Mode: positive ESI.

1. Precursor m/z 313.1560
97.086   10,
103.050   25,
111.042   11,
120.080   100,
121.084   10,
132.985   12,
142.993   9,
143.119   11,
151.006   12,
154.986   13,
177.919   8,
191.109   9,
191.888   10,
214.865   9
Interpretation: C18H21N2O3+; most likely C18H20N2O3 as [M+H]+. No structure assigned. Retention 201 s.
Peak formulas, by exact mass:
- 103.050 C3H7N2O2+
- 120.080 C8H10N+ loss of C10H11NO3
- 143.119 C7H15N2O+ loss of C11H6O2
Possible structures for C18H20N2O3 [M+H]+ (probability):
- 0.34 Phe-Phe, NC(Cc1ccccc1)C(=O)NC(Cc1ccccc1)C(=O)O
- 0.09 Cc1ccc(NC(=O)NC(Cc2ccccc2)C(=O)O)cc1C
- 0.57 not listed

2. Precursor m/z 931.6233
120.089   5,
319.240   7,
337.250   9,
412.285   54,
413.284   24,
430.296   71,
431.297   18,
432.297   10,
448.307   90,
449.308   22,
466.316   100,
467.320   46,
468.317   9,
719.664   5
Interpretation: The ion is C52H87N2O12+. Class: Steroids and steroid derivatives. Retention 282 s.
Peak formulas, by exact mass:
- 412.285 C26H38NO3+
- 430.296 C26H40NO4+
- 432.297 C22H42NO7+
- 448.307 C26H42NO5+
- 466.316 C26H44NO6+
- 468.317 C22H46NO9+

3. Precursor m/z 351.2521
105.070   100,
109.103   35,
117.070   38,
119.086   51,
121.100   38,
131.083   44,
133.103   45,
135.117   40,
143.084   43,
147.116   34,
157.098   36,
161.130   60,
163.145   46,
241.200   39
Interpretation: The ion is C21H35O4+. Retention 349 s.
Peak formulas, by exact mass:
- 105.070 C8H9+
- 109.103 C8H13+
- 117.070 C9H9+
- 119.086 C9H11+
- 121.100 C9H13+
- 133.103 C10H13+
- 135.117 C10H15+
- 143.084 C11H11+
- 147.116 C11H15+

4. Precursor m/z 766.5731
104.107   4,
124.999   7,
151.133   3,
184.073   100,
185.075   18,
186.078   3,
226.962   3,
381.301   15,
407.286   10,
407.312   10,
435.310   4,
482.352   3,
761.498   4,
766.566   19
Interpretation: The ion is C44H81NO7P+. Retention 510 s.
Peak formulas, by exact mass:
- 104.107 C5H14NO+
- 124.999 C2H6O4P+
- 184.073 C5H15NO4P+
- 381.301 C23H41O4+
- 766.566 C44H81NO7P+ (precursor)

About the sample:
Organism: Acropora yongei
MS platform: maXis
Method: C18 UPLC, positive ESI, maXis Q-TOF
Extract: 70% methanol
Material: coral tissue extract
Title: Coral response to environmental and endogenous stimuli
